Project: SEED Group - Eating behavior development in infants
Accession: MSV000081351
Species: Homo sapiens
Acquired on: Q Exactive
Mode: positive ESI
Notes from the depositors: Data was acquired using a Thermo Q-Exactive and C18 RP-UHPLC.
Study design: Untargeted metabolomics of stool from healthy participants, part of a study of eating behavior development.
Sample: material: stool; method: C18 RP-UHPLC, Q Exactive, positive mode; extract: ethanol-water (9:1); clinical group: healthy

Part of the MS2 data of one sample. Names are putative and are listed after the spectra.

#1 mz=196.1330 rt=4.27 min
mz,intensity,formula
55.0547,8,C4H7+
56.9653,12,
57.0703,11,C4H9+
67.0546,6,C5H7+
69.0703,9,C5H9+
70.0655,9,C4H8N+
72.0810,8,C4H10N+
81.0700,12,C6H9+
82.0652,10,C5H8N+
89.0597,100,
90.0630,8,
93.0697,9,C7H9+
94.0651,48,C6H8N+
95.0855,12,C7H11+
107.0855,8,C8H11+ loss of C3H7NO2
109.1011,8,C8H13+ loss of C3H5NO2
113.9637,18,
121.1011,7,C9H13+ loss of C2H5NO2
131.9741,6,
133.0858,16,
136.0757,25,C8H10NO+ loss of C3H8O
140.0704,8,C7H10NO2+ loss of C4H8
150.0913,32,C9H12NO+ loss of C2H6O
150.1277,54,C10H16N+ loss of CH2O2
151.0961,7,
168.1019,19,C9H14NO2+ loss of C2H4
178.1223,7,C11H16NO+ loss of H2O
196.1330,84,precursor
#2 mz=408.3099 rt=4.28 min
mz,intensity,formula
67.0545,6,C5H7+
81.0700,11,C6H9+
93.0698,12,C7H9+
95.0855,15,C7H11+
105.0698,8,C8H9+
107.0855,13,C8H11+
109.1013,7,C8H13+
111.0804,38,C7H11O+
119.0856,9,C9H11+
121.1012,7,C9H13+
133.1010,9,
135.1168,10,C10H15+
145.1011,9,C11H13+
147.1167,6,C11H15+
157.1012,6,C12H13+
159.1168,9,C12H15+
175.1481,6,C13H19+
211.1483,9,C16H19+
213.1640,8,C16H21+
229.1587,8,
245.1533,7,
335.2365,8,
353.2475,21,
354.2509,11,
355.2632,100,C24H35O2+ loss of 2 H2O + NH3
356.2667,11,
371.2586,9,
373.2739,8,C24H37O3+ loss of H2O + NH3
#3 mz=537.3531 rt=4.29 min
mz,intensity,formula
73.0287,10,C3H5O2+
81.0700,8,C6H9+
83.0604,9,C4H7N2+
84.0445,18,C4H6NO+
87.0441,17,C4H7O2+
89.0597,44,
95.0855,12,C7H11+
101.0709,13,C4H9N2O+
107.0854,13,C8H11+
109.1012,9,C8H13+
114.0674,9,
119.0854,8,C9H11+
121.1012,9,C9H13+
129.0657,66,C5H9N2O2+
130.0499,75,C5H8NO3+
133.0858,27,
147.0763,100,C5H11N2O3+
159.1166,9,C12H15+
199.1483,10,C15H19+
209.1326,17,C16H17+
211.1489,9,C16H19+
213.1636,12,C16H21+
227.1430,13,C16H19O+
319.2417,34,
337.2522,86,
483.3217,61,C29H43N2O4+ loss of 3 H2O
484.3262,8,
501.3328,15,C29H45N2O5+ loss of 2 H2O
#4 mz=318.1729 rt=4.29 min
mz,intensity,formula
57.0339,7,C3H5O+
67.0545,22,C5H7+
69.0702,5,C5H9+
70.0654,4,C4H8N+
79.0543,5,C6H7+
81.0700,27,C6H9+
83.0492,18,C5H7O+
85.0648,4,C5H9O+
86.0964,5,C5H12N+
91.0542,15,C7H7+
93.0699,15,C7H9+
95.0855,8,C7H11+
105.0699,16,C8H9+
107.0855,25,C8H11+
109.0647,6,C7H9O+
109.1012,51,C8H13+
111.0804,7,C7H11O+
122.0270,64,C3H8NO2S+
123.1168,26,C9H15+
133.1011,94,
134.1046,4,
147.1170,4,C11H15+
151.1118,100,C10H15O+
152.1149,6,
197.1535,35,C12H21O2+
281.2257,5,
299.2362,6,
318.1731,6,precursor
#5 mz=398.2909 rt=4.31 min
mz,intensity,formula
59.0496,5,C3H7O+
60.0812,23,C3H10N+
67.0545,7,C5H7+
69.0703,6,C5H9+
81.0700,22,C6H9+
85.0285,93,C4H5O2+
89.0597,11,
93.0699,7,C7H9+
95.0855,32,C7H11+
107.0855,19,C8H11+
109.1012,34,C8H13+
119.0854,6,C9H11+
121.1011,20,C9H13+
123.1168,9,C9H15+
133.0859,8,
135.1167,8,C10H15+
143.1067,97,C8H15O2+
144.1010,6,C7H14NO2+
159.1165,7,C12H15+
175.1489,5,C13H19+
177.1637,6,C13H21+
201.1637,11,C15H21+
219.1741,10,C15H23O+
279.1918,9,
321.2057,24,C19H29O4+ loss of C3H11NO
339.2144,12,
380.2798,12,C22H38NO4+ loss of H2O
398.2922,100,precursor
#6 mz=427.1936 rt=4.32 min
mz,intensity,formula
55.0546,5,C4H7+
67.0546,7,C5H7+
69.0701,5,C5H9+
71.0493,5,C4H7O+
79.0544,12,C6H7+
81.0700,14,C6H9+
83.0105,7,C2H4NaO2+
83.0492,60,C5H7O+
85.0284,9,C4H5O2+
89.0598,9,C4H9O2+
91.0542,14,C7H7+
93.0699,18,C7H9+
95.0855,12,C7H11+
105.0698,22,C8H9+
107.0854,12,C8H11+
109.0648,6,C7H9O+
119.0855,23,C9H11+
121.1011,32,C9H13+
123.1167,4,C9H15+
133.0857,4,
135.1166,4,C10H15+
147.1168,29,C11H15+
165.1274,36,C11H17O+
247.1298,8,C13H20NaO3+
253.1043,6,C11H18NaO5+
307.1510,18,C15H24NaO5+
367.1722,59,C17H28NaO7+ loss of C2H4O2
427.1919,100,precursor
#7 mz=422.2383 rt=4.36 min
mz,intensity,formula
67.0545,4,C5H7+
79.0544,8,C6H7+
81.0700,8,C6H9+
83.0492,100,C5H7O+
91.0543,8,C7H7+
93.0698,9,C7H9+
95.0855,9,C7H11+
105.0699,14,C8H9+
107.0855,12,C8H11+
109.0648,5,C7H9O+
111.0804,5,C7H11O+
119.0855,15,C9H11+
121.1012,20,C9H13+
137.0598,5,C8H9O2+
147.1168,25,C11H15+
165.1274,41,C11H17O+
225.1480,6,C13H21O3+
285.1688,13,C15H25O5+
323.2361,4,
351.2320,8,
369.2425,8,
387.2523,6,
#8 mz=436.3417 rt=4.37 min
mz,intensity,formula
70.0654,12,C4H8N+
81.0699,13,C6H9+
85.0649,12,C5H9O+
89.0597,11,
91.0542,10,C7H7+
93.0699,17,C7H9+
95.0855,21,C7H11+
100.0756,11,C5H10NO+
105.0698,16,C8H9+
107.0856,15,C8H11+
109.1012,11,C8H13+
119.0855,36,C9H11+
121.1012,11,C9H13+
126.0912,26,C7H12NO+
128.1069,16,C7H14NO+
133.1011,37,
145.1012,14,C11H13+
159.1170,14,C12H15+
161.0962,11,C11H13O+
179.1066,25,C11H15O2+
253.1946,14,
347.2738,13,C26H35+ loss of H11NO4
364.3005,12,C26H38N+ loss of H8O4
382.3106,100,C26H40NO+ loss of 3 H2O
383.3149,11,
400.3215,57,C26H42NO2+ loss of 2 H2O
418.3313,49,C26H44NO3+ loss of H2O
436.3423,60,precursor
#9 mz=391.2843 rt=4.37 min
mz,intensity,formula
81.0700,10,C6H9+
86.0965,19,
93.0699,8,C7H9+
95.0855,10,C7H11+
105.0698,7,C8H9+
107.0854,8,C8H11+
109.1011,9,C8H13+
119.0855,8,C9H11+
120.0808,27,
121.1011,11,C9H13+
133.1011,12,
135.1168,11,C10H15+
145.1011,18,C11H13+
147.1168,12,C11H15+
149.0233,30,C8H5O3+
159.1169,24,C12H15+
161.1325,14,C12H17+
173.1323,9,C13H17+
175.1480,8,C13H19+
185.1323,6,C14H17+
199.1482,9,C15H19+
213.1638,8,C16H21+
233.1653,15,
319.2416,8,C24H31+ loss of H8O4
337.2522,16,C24H33O+ loss of 3 H2O
355.2632,100,C24H35O2+ loss of 2 H2O
356.2666,12,
373.2740,19,C24H37O3+ loss of H2O
#10 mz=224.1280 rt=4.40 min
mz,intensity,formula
57.0703,4,C4H9+
69.0701,8,C5H9+
81.0700,6,C6H9+
82.0653,6,C5H8N+
94.0651,33,C6H8N+
108.0809,5,C7H10N+
110.0603,4,C6H8NO+
122.0600,9,C7H8NO+
136.1122,4,C9H14N+ loss of C3H4O3
140.0703,5,C7H10NO2+ loss of C5H8O
149.0233,29,
150.0269,6,
150.1278,54,C10H16N+ loss of C2H2O3
176.9809,5,
178.1226,30,C11H16NO+ loss of CH2O2
196.1332,100,C11H18NO2+ loss of CO
224.1283,7,precursor
#11 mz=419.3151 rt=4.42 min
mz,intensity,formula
81.0700,45,C6H9+
85.0649,29,C5H9O+
93.0699,30,C7H9+
95.0855,29,C7H11+
99.0804,32,C6H11O+
105.0699,25,C8H9+
107.0855,32,C8H11+
109.1011,24,C8H13+
119.0855,28,C9H11+
121.1011,19,C9H13+
133.1011,21,
135.1168,18,C10H15+
145.0861,33,
145.1013,44,C11H13+
147.1168,49,C11H15+
159.1168,31,C12H15+
161.1324,18,C12H17+
171.1168,18,C13H15+
187.1480,21,C14H19+
199.1483,17,
213.1637,22,
223.1687,17,
227.1794,21,
253.1949,52,
367.2264,18,
383.2943,17,C26H39O2+ loss of 2 H2O
398.2393,18,
401.3050,100,C26H41O3+ loss of H2O
#12 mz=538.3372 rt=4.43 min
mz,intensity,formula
73.0286,8,
84.0445,19,C4H6NO+
87.0441,9,
89.0597,31,
95.0854,9,C7H11+
102.0550,18,C4H8NO2+
107.0855,10,C8H11+
109.1011,7,C8H13+
119.0855,8,C9H11+
130.0499,48,C5H8NO3+
133.0859,17,
145.1013,8,C11H13+
148.0604,100,C5H10NO4+
159.1170,8,C12H15+
199.1480,10,C15H19+
209.1325,28,C16H17+
211.1483,7,C16H19+
213.1636,15,C16H21+
225.1636,8,C17H21+
227.1434,19,C16H19O+
227.1787,12,C17H23+
230.1022,14,C10H16NO5+
319.2419,38,
337.2522,65,
338.2555,8,
484.3056,71,C29H42NO5+ loss of 3 H2O
485.3094,8,
502.3163,10,C29H44NO6+ loss of 2 H2O
#13 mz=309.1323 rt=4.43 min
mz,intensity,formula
171.0800,16,C12H11O+
179.0703,12,C10H11O3+
183.0656,11,C9H11O4+
189.0546,14,C11H9O3+
189.0908,23,C12H13O2+
195.0650,15,C10H11O4+
195.1015,40,C11H15O3+
197.0807,62,C10H13O4+
199.0752,52,C13H11O2+
203.1064,22,C13H15O2+
211.0597,19,C10H11O5+ loss of C6H10O
213.0909,15,C14H13O2+ loss of C2H8O4
217.0860,56,C13H13O3+ loss of C3H8O3
221.0810,19,C12H13O4+ loss of C4H8O2
227.0703,24,C14H11O3+ loss of C2H10O3
231.1015,98,C14H15O3+ loss of C2H6O3
235.0962,16,C13H15O4+ loss of C3H6O2
241.0857,17,C15H13O3+ loss of CH8O3
245.0806,12,C14H13O4+ loss of C2H8O2
247.0964,21,C14H15O4+ loss of C2H6O2
249.1115,18,C14H17O4+ loss of C2H4O2
259.0961,87,C15H15O4+ loss of CH6O2
263.1273,51,C15H19O4+ loss of CH2O2
273.1117,18,C16H17O4+ loss of 2 H2O
277.1064,32,C15H17O5+ loss of CH4O
291.1221,100,C16H19O5+ loss of H2O
292.1256,10,
309.1324,21,precursor
#14 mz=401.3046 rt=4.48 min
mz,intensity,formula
81.0700,34,C6H9+
85.0285,32,C4H5O2+
93.0699,35,C7H9+
95.0855,80,C7H11+
107.0854,31,C8H11+
109.1011,26,C8H13+
119.0856,31,C9H11+
121.1012,28,C9H13+
133.1012,25,
135.1167,25,C10H15+
143.0855,32,C11H11+
145.1012,55,C11H13+
147.1170,29,C11H15+
157.1012,26,C12H13+
159.1170,35,C12H15+
166.1137,52,
169.1012,34,C13H13+
183.1167,26,C14H15+
187.1479,35,C14H19+
197.1324,25,C15H17+
225.1639,26,C17H21+
239.1795,45,C18H23+
251.1792,50,
283.2049,39,C20H27O+
347.2735,59,C26H35+ loss of 3 H2O
365.2839,100,C26H37O+ loss of 2 H2O
383.2943,86,C26H39O2+ loss of H2O
401.3072,58,precursor
#15 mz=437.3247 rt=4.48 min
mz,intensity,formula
71.0494,31,C4H7O+
81.0700,29,C6H9+
95.0855,88,C7H11+
107.0855,25,C8H11+
109.1012,23,C8H13+
113.0961,39,C7H13O+
119.0855,25,C9H11+
121.1011,20,C9H13+
133.1011,23,
135.1168,20,C10H15+
145.1013,30,C11H13+
147.1168,26,C11H15+
157.1011,20,C12H13+
159.1168,25,C12H15+
161.1325,22,C12H17+
175.1481,20,C13H19+
197.1324,20,C15H17+
199.1482,21,C15H19+
213.1638,55,C16H21+
231.1741,26,C16H23O+
239.1796,32,C18H23+
251.1791,35,
253.1948,19,
283.2054,19,
347.2735,47,C26H35+ loss of H10O5
365.2838,100,C26H37O+ loss of H8O4
383.2943,75,C26H39O2+ loss of 3 H2O
401.3043,49,C26H41O3+ loss of 2 H2O
#16 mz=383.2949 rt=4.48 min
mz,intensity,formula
70.0655,22,
81.0701,25,C6H9+
85.0286,21,C4H5O2+
93.0698,30,C7H9+
95.0855,87,C7H11+
105.0700,23,C8H9+
107.0855,24,C8H11+
119.0856,22,C9H11+
121.1012,24,C9H13+
133.1013,24,
135.1169,27,C10H15+
143.0856,23,C11H11+
145.1012,39,C11H13+
147.1170,24,C11H15+
159.1168,23,C12H15+
166.1136,25,
169.1011,35,C13H13+
183.1167,25,C14H15+
187.1480,23,C14H19+
197.1324,24,C15H17+
239.1796,48,C18H23+
251.1792,75,C19H23+
265.1951,24,C20H25+
269.1895,23,C19H25O+
283.2061,21,C20H27O+
347.2736,64,C26H35+ loss of 2 H2O
365.2841,75,C26H37O+ loss of H2O
383.2943,100,precursor
#17 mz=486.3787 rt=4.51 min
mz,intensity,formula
59.0496,12,C3H7O+
70.0654,14,
81.0701,17,C6H9+
83.0493,14,C5H7O+
84.0810,12,
87.0441,13,C4H7O2+
89.0598,44,
93.0700,11,C7H9+
95.0855,16,C7H11+
101.0597,15,C5H9O2+
107.0854,15,C8H11+
109.1012,12,C8H13+
111.0806,12,C7H11O+
116.0706,21,
129.1022,21,
131.0702,12,C6H11O3+
133.0860,25,
145.1007,12,C11H13+
159.1017,24,C8H15O3+
213.1633,12,C16H21+
215.1798,12,C16H23+
253.1948,53,C19H25+
281.2254,17,
379.2997,26,
397.3099,57,C27H41O2+ loss of H11NO4
415.3210,100,C27H43O3+ loss of H9NO3
416.3251,16,
433.3319,26,C27H45O4+ loss of 2 H2O + NH3
#18 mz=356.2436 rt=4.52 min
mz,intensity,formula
57.0703,7,C4H9+
60.0812,26,C3H10N+
67.0546,26,C5H7+
69.0702,13,C5H9+
70.0654,7,C4H8N+
79.0544,20,C6H7+
81.0700,21,C6H9+
83.0493,7,C5H7O+
85.0285,39,C4H5O2+
85.0649,11,C5H9O+
93.0699,27,C7H9+
95.0855,13,C7H11+
97.0648,6,C6H9O+
107.0855,22,C8H11+
109.1012,8,C8H13+
121.1012,6,C9H13+
133.1011,8,
135.1168,49,C10H15+
144.1020,8,C7H14NO2+
145.1012,9,C11H13+
149.1325,8,C11H17+
153.1274,71,C10H17O+
159.1169,12,C12H15+
161.1327,6,C12H17+
232.1180,10,C10H18NO5+
235.1671,6,
295.1874,9,
356.2443,100,precursor
#19 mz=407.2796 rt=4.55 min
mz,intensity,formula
67.0546,8,C5H7+
70.0654,7,
81.0700,15,C6H9+
85.0285,23,C4H5O2+
93.0700,9,C7H9+
95.0856,15,C7H11+
101.0598,6,C5H9O2+
105.0699,9,C8H9+
107.0853,9,C8H11+
109.1010,9,C8H13+
119.0856,10,C9H11+
121.1010,12,C9H13+
133.1013,7,
135.1166,7,C10H15+
145.1013,10,C11H13+
147.1169,8,C11H15+
157.1013,8,C12H13+
159.1166,8,C12H15+
197.1324,8,C15H17+
211.1486,6,C16H19+
235.1490,7,
245.1532,10,C16H21O2+
271.1690,12,
335.2368,14,C24H31O+ loss of H8O4
353.2477,100,C24H33O2+ loss of 3 H2O
354.2521,11,
371.2582,66,C24H35O3+ loss of 2 H2O
372.2618,6,
#20 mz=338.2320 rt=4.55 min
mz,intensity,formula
60.0812,9,C3H10N+
79.0544,7,C6H7+
81.0700,4,C6H9+
85.0285,100,C4H5O2+
93.0699,6,C7H9+
149.1325,16,C11H17+
279.1585,19,C16H23O4+ loss of C3H9N
338.2320,41,precursor
#21 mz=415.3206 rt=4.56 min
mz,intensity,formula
67.0545,7,C5H7+
73.0287,7,C3H5O2+
81.0700,19,C6H9+
87.0442,10,C4H7O2+
89.0597,100,
93.0698,12,C7H9+
95.0855,18,C7H11+
105.0701,8,C8H9+
107.0853,12,C8H11+
109.1011,15,C8H13+
119.0854,11,C9H11+
121.1013,10,C9H13+
131.0854,7,C10H11+
133.0859,49,
133.1005,10,
145.1011,12,C11H13+
147.1167,9,C11H15+
149.1326,8,C11H17+
159.1168,11,C12H15+
161.1324,10,C12H17+
175.1481,7,C13H19+
177.1124,9,
213.1647,7,C16H21+
253.1944,10,C19H25+
370.2742,19,
379.3002,15,C27H39O+ loss of 2 H2O
397.3108,19,C27H41O2+ loss of H2O
415.3207,18,precursor
#22 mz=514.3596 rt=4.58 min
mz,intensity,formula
59.0496,69,C3H7O+
73.0286,5,C3H5O2+
81.0701,4,C6H9+
87.0440,5,C4H7O2+
89.0597,16,C4H9O2+
103.0753,15,C5H11O2+
109.1014,5,C8H13+
115.0753,5,C6H11O2+
117.0911,8,C6H13O2+
131.0702,100,C6H11O3+
133.0857,7,
171.1381,10,C10H19O2+
189.1121,6,C9H17O4+

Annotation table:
1 (196.1330): Composition C11H18NO2+; not identified further.
2 (408.3099): Ion C24H42NO4+, likely [M+NH4]+ of C24H38O4; structure open. Class: Steroids and steroid derivatives.
Possible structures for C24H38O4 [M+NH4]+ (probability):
  Apocholic acid, CC(CCC(=O)O)C1CCC2=C3CCC4CC(O)CCC4(C)C3CC(O)C21C (0.46)
  CC(CCC(=O)O)C1CCC2C3C(O)CC4=CCCCC4(C)C3CC(O)C12C (0.08)
  other (0.46)
3 (537.3531): Ion C29H49N2O7+, likely [M+H]+ of C29H48N2O7; structure open. Class: Steroids and steroid derivatives.
Possible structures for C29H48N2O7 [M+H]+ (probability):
  Gln-CA, CC(CCC(=O)NC(CCC(N)=O)C(=O)O)C1CCC2C3C(O)CC4CC(O)CCC4(C)C3CC(O)C12C (0.22)
  CC(CCC(=O)C(N)(CCC(N)=O)C(=O)O)C1CCC2C3C(O)CC4CC(O)CCC4(C)C3CC(O)C12C (0.04)
  other (0.74)
4 (318.1729): Ion C15H28NO4S+, likely [M+H]+ of C15H27NO4S; structure open. Class: Carboxylic acids and derivatives.
5 (398.2909): Lipid: CAR 15:2;O (C22H39NO5, [M+H]+).
6 (427.1936): Ion C19H32NaO9+, likely [M+Na]+ of C19H32O9; structure open. Class: Carboxylic acids and derivatives.
7 (422.2383): Ion C19H36NO9+, likely [M+NH4]+ of C19H32O9; structure open. Class: Carboxylic acids and derivatives.
8 (436.3417): Ion C26H46NO4+, likely [M+H]+ of C26H45NO4; structure open. Class: Steroids and steroid derivatives.
9 (391.2843): The ion is best explained as C24H39O4+.
10 (224.1280): Composition C12H18NO3+; not identified further. Class: Carboxylic acids and derivatives.
11 (419.3151): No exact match. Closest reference: Deoxycholic acid, CC(CCC(=O)O)C1CCC2C3CCC4CC(O)CCC4(C)C3CC(O)C12C ([M+H-H2O]+ 375.2894), shifted by +44.0262 (+C2H4O). That gives C26H43O4+. The link is tentative.
12 (538.3372): Level 2: Glu-CA | C29H47NO8 | [M+H]+ | CC(CCC(=O)NC(CCC(=O)O)C(=O)O)C1CCC2C3C(O)CC4CC(O)CCC4(C)C3CC(O)C12C The isomer Glu-aMCA (CC(CCC(=O)NC(CCC(=O)O)C(=O)O)C1CCC2C3C(O)C(O)C4CC(O)CCC4(C)C3CCC12C) fits about as well.
13 (309.1323): Ion C16H21O6+, likely [M+H]+ of C16H20O6; structure open. Class: Prenol lipids.
Possible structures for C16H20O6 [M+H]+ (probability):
  COC1=C(OC)C(=O)C(CCC2(C)CCC(=O)O2)=C(C)C1=O (0.30)
  COC1=C(OC)C(=O)C(CC=C(C)CCC(=O)O)=C(C)C1=O (0.17)
  COCC12C(=O)C(OC)=CC(=O)C1CC=C(C)C2CC(=O)O (0.09)
  C=CCC1=C(C(C)(C)CC(=O)O)C(=O)C(OC)=C(OC)C1=O (0.04)
  other (0.40)
14 (401.3046): Composition C26H41O3+; not identified further. Class: Steroids and steroid derivatives.
15 (437.3247): Ion C26H45O5+, likely [M+H]+ of C26H44O5; structure open. Class: Steroids and steroid derivatives.
16 (383.2949): Formula only (level 4): ion C26H39O2+; adduct uncertain. Possibly an in-source product of 11.
17 (486.3787): Composition C27H52NO6+; not identified further. Class: Steroids and steroid derivatives.
18 (356.2436): Lipid: CAR 12:2;O (C19H33NO5, [M+H]+). Only the carbons, unsaturation and extra oxygens of the chain are known.
19 (407.2796): Composition C24H39O5+; not identified further. Class: Steroids and steroid derivatives.
20 (338.2320): Level 3: CAR 12:3 | C19H31NO4 | [M+H]+. Double-bond position and branching are not determined.
21 (415.3206): Composition C27H43O3+; not identified further. Class: Steroids and steroid derivatives.
22 (514.3596): Ion C24H52NO10+, likely [M+NH4]+ of C24H48O10; structure open.
Possible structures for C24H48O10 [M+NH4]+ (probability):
  CC(O)COC(C)COC(C)COC(C)C(=O)OC(C)COC(C)COC(C)COC(C)CO (0.06)
  CC(O)COC(C)COC(C)COC(C)COC(C)COC(C)COC(C)COC(C)C(=O)O (in silico) (0.05)
  CC(O)COC(C)COC(C)COC(C)COC(C)COC(C)COC(C)COCCC(=O)O (0.04)
  other (0.85)
